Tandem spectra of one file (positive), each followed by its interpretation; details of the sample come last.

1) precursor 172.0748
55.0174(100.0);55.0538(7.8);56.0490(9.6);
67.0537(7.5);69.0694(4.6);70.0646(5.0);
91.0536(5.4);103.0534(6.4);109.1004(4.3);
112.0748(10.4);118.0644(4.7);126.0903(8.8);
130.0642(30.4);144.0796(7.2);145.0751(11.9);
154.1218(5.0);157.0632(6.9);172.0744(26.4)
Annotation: Ion formula C11H10NO+; adduct and structure open. Estimated probability 1.00. Elutes at 12.2 min.
Peak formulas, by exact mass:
55.0174 C3H3O+
56.0490 C3H6N+
67.0537 C5H7+
91.0536 C7H7+ (C4H3NO lost)
103.0534 C8H7+ (C3H3NO lost)
118.0644 C8H8N+ (C3H2O lost)
130.0642 C9H8N+ (C2H2O lost)
144.0796 C10H10N+ (CO lost)
172.0744 C11H10NO+ (precursor)

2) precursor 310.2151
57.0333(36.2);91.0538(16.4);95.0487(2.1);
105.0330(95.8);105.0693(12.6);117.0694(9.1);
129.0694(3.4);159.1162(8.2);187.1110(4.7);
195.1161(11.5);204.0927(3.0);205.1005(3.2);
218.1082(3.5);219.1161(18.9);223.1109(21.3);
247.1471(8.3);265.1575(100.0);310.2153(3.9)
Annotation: Ion formula C21H28NO+; adduct and structure open. Estimated probability 1.00. Elutes at 12.3 min.
Peak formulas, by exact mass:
57.0333 C3H5O+
91.0538 C7H7+
105.0330 C7H5O+
105.0693 C8H9+
117.0694 C9H9+
159.1162 C12H15+
187.1110 C13H15O+
195.1161 C15H15+
223.1109 C16H15O+ (C5H13N lost)
247.1471 C19H19+ (C2H9NO lost)
265.1575 C19H21O+ (C2H7N lost)
310.2153 C21H28NO+ (precursor)

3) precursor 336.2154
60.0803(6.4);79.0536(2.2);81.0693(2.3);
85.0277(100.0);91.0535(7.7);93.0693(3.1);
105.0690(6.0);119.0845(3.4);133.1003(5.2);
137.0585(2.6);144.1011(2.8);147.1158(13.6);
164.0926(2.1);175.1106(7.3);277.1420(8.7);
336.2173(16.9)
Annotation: Ion formula C19H30NO4+; adduct and structure open. Class: Fatty Acyls. Estimated probability 1.00. Elutes at 12.3 min.
Peak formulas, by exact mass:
60.0803 C3H10N+
85.0277 C4H5O2+
91.0535 C7H7+
105.0690 C8H9+
133.1003 C10H13+
147.1158 C11H15+
175.1106 C12H15O+
277.1420 C16H21O4+ (C3H9N lost)
336.2173 C19H30NO4+ (precursor)

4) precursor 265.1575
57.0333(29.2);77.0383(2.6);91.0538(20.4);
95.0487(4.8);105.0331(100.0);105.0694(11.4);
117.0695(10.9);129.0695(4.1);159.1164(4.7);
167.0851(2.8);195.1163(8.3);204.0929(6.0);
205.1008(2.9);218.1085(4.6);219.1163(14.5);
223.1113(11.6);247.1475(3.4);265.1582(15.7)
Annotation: Ion formula C19H21O+; adduct and structure open. Estimated probability 0.99. Elutes at 12.3 min.
Candidates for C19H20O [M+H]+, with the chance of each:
4,4-diphenylhept-6-en-3-one, C=CCC(C(=O)CC)(c1ccccc1)c1ccccc1 0.35
2-ethyl-1,2-diphenylpent-4-en-1-one, C=CCC(CC)(C(=O)c1ccccc1)c1ccccc1 0.06
CCC(=O)C(=C(CC)c1ccccc1)c1ccccc1 (in silico) 0.03
none of these 0.56
Peak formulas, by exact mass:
57.0333 C3H5O+
91.0538 C7H7+
95.0487 C6H7O+
105.0331 C7H5O+
105.0694 C8H9+
117.0695 C9H9+
129.0695 C10H9+
159.1164 C12H15+
195.1163 C15H15+ (C4H6O lost)
265.1582 C19H21O+ (precursor)

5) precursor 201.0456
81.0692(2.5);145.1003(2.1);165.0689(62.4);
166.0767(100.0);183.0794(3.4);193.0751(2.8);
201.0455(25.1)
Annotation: Ion formula C13H10Cl+; adduct and structure open. Estimated probability 0.97. Elutes at 12.3 min.
Peak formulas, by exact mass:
165.0689 C13H9+ (HCl lost)
166.0767 C13H10+•
201.0455 C13H10Cl+ (precursor)

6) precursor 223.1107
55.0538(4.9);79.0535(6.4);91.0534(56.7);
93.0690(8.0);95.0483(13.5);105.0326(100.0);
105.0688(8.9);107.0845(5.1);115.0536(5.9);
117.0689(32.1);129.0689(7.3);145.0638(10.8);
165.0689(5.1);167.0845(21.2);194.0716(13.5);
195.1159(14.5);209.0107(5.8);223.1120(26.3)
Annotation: Ion formula C16H15O+; adduct and structure open. Estimated probability 1.00. Elutes at 12.3 min.
Peak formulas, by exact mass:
55.0538 C4H7+
79.0535 C6H7+
91.0534 C7H7+
93.0690 C7H9+
95.0483 C6H7O+
105.0326 C7H5O+
105.0688 C8H9+
107.0845 C8H11+
115.0536 C9H7+
117.0689 C9H9+
129.0689 C10H9+ (C6H6O lost)
145.0638 C10H9O+ (C6H6 lost)
165.0689 C13H9+ (C3H6O lost)
167.0845 C13H11+ (C3H4O lost)
194.0716 C14H10O+•
195.1159 C15H15+ (CO lost)
223.1120 C16H15O+ (precursor)

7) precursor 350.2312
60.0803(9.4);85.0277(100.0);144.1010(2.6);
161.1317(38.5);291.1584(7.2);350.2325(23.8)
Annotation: Ion formula C20H32NO4+; adduct and structure open. Estimated probability 1.00. Elutes at 12.3 min.
Peak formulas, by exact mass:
60.0803 C3H10N+
85.0277 C4H5O2+
161.1317 C12H17+
350.2325 C20H32NO4+ (precursor)

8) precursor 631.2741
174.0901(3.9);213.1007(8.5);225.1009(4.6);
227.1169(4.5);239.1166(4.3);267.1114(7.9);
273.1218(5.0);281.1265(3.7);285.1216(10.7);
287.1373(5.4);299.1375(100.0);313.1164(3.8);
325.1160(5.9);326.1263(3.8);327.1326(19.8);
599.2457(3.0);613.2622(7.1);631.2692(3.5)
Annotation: C34H39N4O8+; most likely C34H38N4O8 as [M+H]+. No structure assigned. Class: Tetrapyrroles and derivatives. Estimated probability 0.96. Elutes at 12.3 min.
Peak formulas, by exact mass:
213.1007 C13H13N2O+
225.1009 C14H13N2O+
227.1169 C14H15N2O+
239.1166 C15H15N2O+
267.1114 C16H15N2O2+
273.1218 C15H17N2O3+
285.1216 C16H17N2O3+
287.1373 C16H19N2O3+
299.1375 C17H19N2O3+
325.1160 C18H17N2O4+
327.1326 C18H19N2O4+
613.2622 C34H37N4O7+ (H2O lost)
631.2692 C34H39N4O8+ (precursor)

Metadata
Organism: Homo sapiens
MS platform: Orbitrap Fusion Lumos
Sample: extract: cold ethanol protein precipitation; material: plasma (NIST RM 8231 suite); group: suite 2 material A; method: C18 HSS T3, positive mode
Data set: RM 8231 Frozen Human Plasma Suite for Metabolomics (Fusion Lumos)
